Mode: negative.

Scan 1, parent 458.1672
[59.0139]=83 C2H3O2- / [60.0172]=5 / [61.9884]=100 / [71.0139]=25 C3H3O2- / [73.0296]=4 / [85.0297]=5 C4H5O2- / [89.0246]=32 C3H5O3- / [90.0280]=4 / [101.0245]=13 C4H5O3- / [113.0246]=12 C5H5O3- / [119.0350]=13 C4H7O4- / [161.0459]=5 C6H9O5- / [179.0563]=3 / [218.1275]=4
Annotation: Precursor ion composition C20H28NO11-; no structure assigned. Energy setting: 27.5.

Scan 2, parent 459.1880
[59.0139]=100 C2H3O2- / [68.9718]=3 / [71.0139]=5 C3H3O2- / [73.0296]=2 / [85.0297]=2 / [87.0089]=1 / [89.0246]=4 / [101.0246]=3 / [113.0245]=2 / [119.0353]=2 / [161.0465]=2 / [276.0363]=1 / [285.1360]=1 / [399.1673]=1
Annotation: The ion is C21H31O11-. Confidence 0.99. Energy setting: 27.5.

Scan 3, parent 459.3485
[57.0345]=5 C3H5O- / [59.0138]=2 C2H3O2- / [60.9931]=1 CHO3- / [70.9032]=1 / [70.9064]=1 / [383.2960]=4 C26H39O2- (loss of C3H8O2) / [385.3111]=4 C26H41O2- (loss of C3H6O2) / [399.2788]=1 / [399.3265]=6 / [400.3322]=1 / [415.3594]=7 C28H47O2- (loss of CO2) / [416.3616]=1 / [441.3389]=1 C29H45O3- (loss of H2O) / [459.3495]=100 C29H47O4- (precursor)
Annotation: The ion is C29H47O4-. Confidence 0.99. Energy setting: 27.5.

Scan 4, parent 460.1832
[59.0138]=100 C2H3O2- / [60.0171]=9 / [61.9883]=75 / [71.0139]=22 C3H3O2- / [72.0174]=5 / [73.0294]=6 C3H5O2- / [83.0141]=3 / [85.0296]=8 C4H5O2- / [89.0246]=18 C3H5O3- / [101.0246]=15 C4H5O3- / [113.0246]=11 C5H5O3- / [114.0280]=3 / [119.0351]=8 C4H7O4- / [161.0456]=6 C6H9O5-
Annotation: Ion formula probably C20H30NO11-. Confidence 0.58. Energy setting: 27.5.

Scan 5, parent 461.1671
[59.0140]=19 C2H3O2- / [69.0674]=5 / [69.0714]=21 C5H9- / [71.0138]=9 C3H3O2- / [89.0248]=7 C3H5O3- / [96.9601]=5 / [119.0507]=6 C8H7O- / [129.0347]=8 C9H5O- / [147.0455]=36 C9H7O2- / [164.0483]=10 / [165.0559]=100 C9H9O3- / [166.0590]=5 / [211.0446]=7 / [239.0932]=79 C12H15O5-
Annotation: The ion is C20H29O12-. Confidence 0.99. Energy setting: 27.5.

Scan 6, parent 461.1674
[59.0138]=100 C2H3O2- / [71.0139]=12 C3H3O2- / [85.0296]=7 C4H5O2- / [87.0089]=8 C3H3O3- / [89.0245]=15 C3H5O3- / [101.0246]=9 C4H5O3- / [113.0246]=8 C5H5O3- / [129.0195]=13 C5H5O4- / [147.0303]=20 C5H7O5- / [225.1495]=14 C13H21O3- / [227.1292]=31 C12H19O4- / [269.1400]=13 C14H21O5- (loss of C6H8O7) / [287.1503]=29 C14H23O6- (loss of C6H6O6) / [417.1758]=13
Annotation: C20H29O12-; most likely C20H30O12 as [M-H]-. No structure assigned. Confidence 0.98. Energy setting: 27.5.

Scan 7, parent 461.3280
[59.0139]=7 C2H3O2- / [260.7965]=1 / [337.2076]=1 / [339.2707]=2 C24H35O- (loss of C4H10O4) / [359.0097]=1 / [361.0948]=1 / [399.2909]=17 C26H39O3- (loss of C2H6O2) / [400.2919]=2 / [410.1218]=1 / [415.3230]=5 C27H43O3- (loss of CH2O2) / [416.3228]=1 / [417.3357]=3 / [435.3477]=2 / [461.3275]=100 C28H45O5- (precursor)
Annotation: The ion is C28H45O5-. Confidence 0.96. Energy setting: 27.5.

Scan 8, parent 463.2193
[59.0138]=78 C2H3O2- / [71.0139]=59 C3H3O2- / [73.0296]=10 C3H5O2- / [85.0295]=10 C4H5O2- / [89.0246]=100 C3H5O3- / [101.0245]=43 C4H5O3- / [113.0247]=13 C5H5O3- / [119.0352]=12 C4H7O4- / [128.0355]=25 / [131.0352]=38 C5H7O4- / [149.0458]=70 C5H9O5- / [191.0562]=19 C7H11O6- / [301.0359]=28 / [463.2198]=17 C21H35O11- (precursor)
Annotation: C21H35O11-; most likely C21H36O11 as [M-H]-. No structure assigned. Likely class: Prenol lipids. Confidence 0.93. Energy setting: 27.5.

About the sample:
Species named by the depositors: Platycodon grandiflorus
MS platform: Q Exactive
Data set: Reference metabolome of Platycodon grandiflorus, several tissues, redundant spectra removed
